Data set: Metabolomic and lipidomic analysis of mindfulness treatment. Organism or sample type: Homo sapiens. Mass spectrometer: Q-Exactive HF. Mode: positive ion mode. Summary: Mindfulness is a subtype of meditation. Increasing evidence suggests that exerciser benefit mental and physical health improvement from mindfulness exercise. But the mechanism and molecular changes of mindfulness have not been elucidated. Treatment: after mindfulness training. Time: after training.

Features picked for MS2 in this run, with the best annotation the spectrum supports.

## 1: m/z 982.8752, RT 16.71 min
69.070(18)[C5H9+] 79.055(15)[C6H7+] 81.070(57)[C6H9+] 83.086(25)[C6H11+] 91.054(8)[C7H7+] 93.070(18)[C7H9+] 95.086(57)[C7H11+] 97.102(15)[C7H13+] 105.070(5)[C8H9+] 107.086(17)[C8H11+] 109.101(29)[C8H13+] 121.101(15)[C9H13+] 123.117(12)[C9H15+] 135.116(11)[C10H15+] 149.132(8)[C11H17+] 599.501(61) 601.514(12) 683.598(22)[C45H79O4+] 685.611(100)[C45H81O4+] 687.624(8) 965.855(23)[C63H113O6+ loss of NH3] 982.861(10)
[M+NH4]+ of TG 60:5, C63H112O6 (rule-based lipid annotation).

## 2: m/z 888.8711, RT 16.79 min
67.055(6)[C5H7+] 69.070(6)[C5H9+] 71.086(3) 79.055(4) 81.070(8)[C6H9+] 82.065(8)[C5H8N+] 83.086(7)[C6H11+] 93.070(4)[C7H9+] 95.086(9)[C7H11+] 97.101(6)[C7H13+] 109.101(4) 121.101(4) 264.268(100)[C18H34N+] 392.390(4)[C26H50NO+] 589.555(9)[C39H73O3+] 603.527(3) 606.627(5) 614.621(17) 870.862(21)[C58H112NO3+ loss of H2O]
Ion C58H114NO4+, likely [M+H]+ of C58H113NO4; structure open. Likely class: Fatty Acyls. Confidence 0.93.
Possible structures for C58H113NO4 [M+H]+ (probability): CCCCCCCCCCCCCC=CC(O)C(COC(=O)CCCCCCCCCCCCCCC)NC(=O)CCCCCCCCCCCCCCCCCCCCCCC (in silico), p=0.20; other, p=0.80

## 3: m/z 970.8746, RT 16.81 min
69.070(29)[C5H9+] 71.086(8)[C5H11+] 79.054(20)[C6H7+] 81.070(66)[C6H9+] 83.086(26)[C6H11+] 93.070(20)[C7H9+] 95.086(65)[C7H11+] 97.101(19)[C7H13+] 107.085(8)[C8H11+] 109.101(36)[C8H13+] 111.117(7)[C8H15+] 119.086(6)[C9H11+] 121.101(22)[C9H13+] 123.116(18)[C9H15+] 135.116(23)[C10H15+] 147.117(5)[C11H15+] 149.132(7)[C11H17+] 165.163(6)[C12H21+] 601.518(95)[C39H69O4+] 649.589(17) 671.595(100) 673.610(94)
[M+NH4]+ of TG 59:4, C62H112O6 (rule-based lipid annotation).

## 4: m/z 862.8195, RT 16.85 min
67.055(12)[C5H7+] 69.070(47)[C5H9+] 71.086(23)[C5H11+] 81.070(18)[C6H9+] 83.086(42)[C6H11+] 85.101(15)[C6H13+] 93.070(4)[C7H9+] 95.086(20)[C7H11+] 97.101(40)[C7H13+] 109.101(11)[C8H13+] 111.117(15)[C8H15+] 121.101(6)[C9H13+] 123.117(5)[C9H15+] 125.132(4)[C9H17+] 135.116(6)[C10H15+] 563.539(100)[C37H71O3+] 575.501(4) 577.517(24)[C37H69O4+] 589.554(98)[C39H73O3+] 606.620(4)
Ion C55H108NO5+, likely [M+NH4]+ of C55H104O5; structure open. Likely class: Glycerolipids. Confidence 0.99.

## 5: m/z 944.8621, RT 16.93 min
67.055(44)[C5H7+] 69.070(27)[C5H9+] 71.086(17)[C5H11+] 79.055(19)[C6H7+] 81.070(69)[C6H9+] 83.086(31)[C6H11+] 85.101(12)[C6H13+] 93.070(13)[C7H9+] 95.086(73)[C7H11+] 97.101(25)[C7H13+] 107.085(15)[C8H11+] 109.101(34)[C8H13+] 121.101(19)[C9H13+] 123.117(18)[C9H15+] 135.116(16)[C10H15+] 149.132(11)[C11H17+] 263.236(13)[C18H31O+] 573.480(9) 601.518(97)[C39H69O4+] 645.581(88)[C42H77O4+] 647.595(100) 671.580(11)
Lipid: TG 57:3 (C60H110O6, [M+NH4]+).

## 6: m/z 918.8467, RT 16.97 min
67.055(50)[C5H7+] 69.070(37)[C5H9+] 71.086(45)[C5H11+] 81.070(78)[C6H9+] 83.086(37)[C6H11+] 85.101(35)[C6H13+] 93.070(24)[C7H9+] 95.086(94)[C7H11+] 97.101(33)[C7H13+] 109.101(45)[C8H13+] 121.101(32)[C9H13+] 123.117(31)[C9H15+] 135.117(23)[C10H15+] 575.503(66)[C37H67O4+] 589.513(19) 603.534(46)[C39H71O4+] 617.549(56)[C40H73O4+] 619.565(50)[C40H75O4+] 621.580(100)[C40H77O4+] 645.581(72)[C42H77O4+] 647.595(29)[C42H79O4+] 661.609(21)
triacylglycerol; TG 55:2; C58H108O6; [M+NH4]+. Only the total of carbons and double bonds is known.

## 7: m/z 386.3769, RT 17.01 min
81.070(12)[C6H9+] 95.086(12)[C7H11+] 109.101(9)[C8H13+] 135.117(9)[C10H15+] 147.116(12) 161.132(23)[C12H17+] 233.226(6)[C17H29+] 244.195(7) 250.274(7) 335.837(6) 369.351(100)[C27H45+ loss of NH3]
Composition C27H48N+; not identified further. Likely class: Steroids and steroid derivatives. Confidence 1.00.

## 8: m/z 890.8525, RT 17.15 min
67.055(13)[C5H7+] 69.070(23)[C5H9+] 71.086(28)[C5H11+] 81.070(18)[C6H9+] 83.086(18)[C6H11+] 85.101(22)[C6H13+] 95.085(23)[C7H11+] 97.101(16)[C7H13+] 107.085(4)[C8H11+] 109.101(6)[C8H13+] 111.117(4)[C8H15+] 206.819(25) 266.284(5)[C18H36N+] 284.294(5)[C18H38NO+] 563.534(4) 589.548(15) 591.572(100)[C39H75O3+] 593.577(4) 603.531(14) 606.616(5)[C40H80NO2+] 617.586(28)[C41H77O3+] 634.647(22)
Tentative composition C57H112NO5+.

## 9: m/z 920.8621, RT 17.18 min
67.055(43)[C5H7+] 69.070(41)[C5H9+] 71.086(46)[C5H11+] 81.070(77)[C6H9+] 83.086(46)[C6H11+] 85.101(33)[C6H13+] 95.086(88)[C7H11+] 97.101(37)[C7H13+] 109.101(47)[C8H13+] 111.117(19)[C8H15+] 121.101(26)[C9H13+] 123.116(23)[C9H15+] 135.116(21)[C10H15+] 577.517(60)[C37H69O4+] 605.549(30)[C39H73O4+] 619.566(30)[C40H75O4+] 621.579(85) 633.579(20) 647.595(100)[C42H79O4+] 649.610(55) 661.615(16)[C43H81O4+] 675.628(17)[C44H83O4+]
[M+NH4]+ of TG 55:1, C58H110O6 (rule-based lipid annotation). Sum composition; the individual chains are not resolved.

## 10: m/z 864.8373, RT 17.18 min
67.055(3) 69.070(13)[C5H9+] 71.086(53)[C5H11+] 81.070(10)[C6H9+] 83.086(13)[C6H11+] 85.102(36)[C6H13+] 95.086(15)[C7H11+] 97.101(13)[C7H13+] 109.101(7)[C8H13+] 563.540(21)[C37H71O3+] 565.555(100)[C37H73O3+] 577.517(20) 579.537(6)[C37H71O4+] 591.570(92)[C39H75O3+]
Ion C55H110NO5+, likely [M+NH4]+ of C55H106O5; structure open. Likely class: Glycerolipids. Confidence 0.99.

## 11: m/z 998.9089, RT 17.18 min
69.070(9)[C5H9+] 71.086(9)[C5H11+] 79.055(10)[C6H7+] 81.070(47)[C6H9+] 83.086(14)[C6H11+] 85.101(8)[C6H13+] 93.070(13)[C7H9+] 95.086(44)[C7H11+] 97.101(11)[C7H13+] 105.070(4)[C8H9+] 107.085(10)[C8H11+] 109.101(23)[C8H13+] 119.086(4) 121.101(9)[C9H13+] 123.116(11)[C9H15+] 147.117(4) 263.235(9) 599.501(63)[C39H67O4+] 699.622(5) 701.641(100) 981.876(12) 998.894(10)
Lipid: TG 61:4 (C64H116O6, [M+NH4]+). Sum composition; the individual chains are not resolved.

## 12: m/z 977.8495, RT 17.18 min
81.070(12)[C6H9+] 83.086(3)[C6H11+] 93.070(3)[C7H9+] 95.086(5)[C7H11+] 97.101(3)[C7H13+] 109.101(2)[C8H13+] 165.920(2) 173.947(2) 268.029(3) 623.503(4)[C39H68NaO4+] 969.301(2) 977.847(100)[C62H114NaO6+ (precursor)]
Tentative composition C62H114NaO6+.

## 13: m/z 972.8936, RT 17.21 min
69.070(17)[C5H9+] 71.086(11)[C5H11+] 79.054(9)[C6H7+] 81.070(39)[C6H9+] 83.086(16)[C6H11+] 85.101(9)[C6H13+] 93.071(14)[C7H9+] 95.086(52)[C7H11+] 97.102(15)[C7H13+] 107.086(5)[C8H11+] 109.101(27)[C8H13+] 111.117(8)[C8H15+] 121.102(13)[C9H13+] 123.117(13)[C9H15+] 135.116(13)[C10H15+] 149.132(4) 263.237(4)[C18H31O+] 265.252(3) 601.517(100)[C39H69O4+] 673.611(81)[C44H81O4+] 675.627(84)[C44H83O4+] 701.640(4)
triacylglycerol; TG 59:3; C62H114O6; [M+NH4]+.

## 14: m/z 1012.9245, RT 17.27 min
79.055(8)[C6H7+] 81.070(55)[C6H9+] 83.086(11)[C6H11+] 85.101(7)[C6H13+] 93.070(11)[C7H9+] 95.086(74)[C7H11+] 97.101(6)[C7H13+] 107.086(10)[C8H11+] 109.101(27)[C8H13+] 119.086(9)[C9H11+] 123.117(10)[C9H15+] 135.117(9)[C10H15+] 181.109(6) 257.985(7) 263.237(9)[C18H31O+] 599.501(46) 601.513(26) 713.641(28) 715.659(100)[C47H87O4+] 888.781(6) 995.894(9) 1012.919(13)[C65H122NO6+ (precursor)]
Level 3: TG 62:4 | C65H118O6 | [M+NH4]+.

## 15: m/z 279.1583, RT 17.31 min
149.023(100)[C8H5O3+] 219.056(13)
Tentative: Dibutyl phthalate (C16H22O4, [M+H]+), CCCCOC(=O)c1ccccc1C(=O)OCCCC, or a close isomer. (Benzenoids / Benzene and substituted derivatives)

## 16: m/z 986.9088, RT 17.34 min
69.070(16)[C5H9+] 71.086(13)[C5H11+] 79.055(12)[C6H7+] 81.070(51)[C6H9+] 83.086(21)[C6H11+] 85.101(9)[C6H13+] 93.070(14)[C7H9+] 95.086(50)[C7H11+] 97.101(16)[C7H13+] 107.086(8)[C8H11+] 109.101(26)[C8H13+] 111.117(6)[C8H15+] 121.101(15)[C9H13+] 123.117(13)[C9H15+] 135.117(12)[C10H15+] 149.132(6)[C11H17+] 263.236(11) 265.252(6)[C18H33O+] 601.518(100)[C39H69O4+] 687.627(87)[C45H83O4+] 689.643(94)[C45H85O4+] 986.912(9)[C63H120NO6+ (precursor)]
Lipid: TG 60:3 (C63H116O6, [M+NH4]+).

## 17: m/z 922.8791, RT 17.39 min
67.055(36)[C5H7+] 69.071(21)[C5H9+] 71.086(36)[C5H11+] 81.070(63)[C6H9+] 83.086(29)[C6H11+] 85.101(39)[C6H13+] 93.070(11)[C7H9+] 95.086(74)[C7H11+] 97.101(20)[C7H13+] 109.101(40)[C8H13+] 111.117(13)[C8H15+] 121.101(12)[C9H13+] 123.117(20)[C9H15+] 509.453(16) 523.472(29)[C33H63O4+] 537.487(47)[C34H65O4+] 577.516(17) 601.520(22) 635.592(21) 649.613(100)[C42H81O4+] 663.627(57)[C43H83O4+] 677.640(47)
[M+NH4]+ of TG 55:0, C58H112O6 (rule-based lipid annotation). Only the total of carbons and double bonds is known.

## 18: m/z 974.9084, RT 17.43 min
69.070(14)[C5H9+] 71.086(12)[C5H11+] 81.070(37)[C6H9+] 83.086(23)[C6H11+] 85.102(7)[C6H13+] 93.070(12)[C7H9+] 95.086(37)[C7H11+] 97.101(16)[C7H13+] 107.086(7)[C8H11+] 109.101(21)[C8H13+] 111.117(8)[C8H15+] 121.101(12)[C9H13+] 135.116(12)[C10H15+] 158.963(8) 226.951(15) 575.502(17)[C37H67O4+] 603.533(54)[C39H71O4+] 673.609(7) 675.626(100)[C44H83O4+] 677.644(15)[C44H85O4+] 701.644(11)[C46H85O4+] 703.654(10)
Lipid: TG 59:2 (C62H116O6, [M+NH4]+).

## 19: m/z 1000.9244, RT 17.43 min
71.086(12)[C5H11+] 79.055(16)[C6H7+] 81.070(57)[C6H9+] 83.086(30)[C6H11+] 85.102(8)[C6H13+] 93.070(18)[C7H9+] 95.086(64)[C7H11+] 97.101(19)[C7H13+] 105.070(5)[C8H9+] 107.086(12)[C8H11+] 109.101(29)[C8H13+] 111.116(7)[C8H15+] 121.101(18)[C9H13+] 123.116(10)[C9H15+] 135.117(13)[C10H15+] 149.132(9)[C11H17+] 263.235(15) 601.517(100)[C39H69O4+] 701.642(93)[C46H85O4+] 703.657(99) 983.888(5) 1000.914(10)
triacylglycerol; TG 61:3; C64H118O6; [M+NH4]+.

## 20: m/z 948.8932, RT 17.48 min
67.055(34)[C5H7+] 69.070(33)[C5H9+] 71.086(40)[C5H11+] 81.070(55)[C6H9+] 83.086(42)[C6H11+] 85.101(31)[C6H13+] 93.070(11)[C7H9+] 95.086(74)[C7H11+] 97.101(34)[C7H13+] 109.101(41)[C8H13+] 121.101(20)[C9H13+] 123.117(20)[C9H15+] 135.116(19)[C10H15+] 549.489(17)[C35H65O4+] 563.500(13) 577.517(98)[C37H69O4+] 591.532(10) 605.549(20)[C39H73O4+] 647.593(22) 649.611(93) 675.626(100)[C44H83O4+] 677.641(45)
Level 3: TG 57:1 | C60H114O6 | [M+NH4]+.
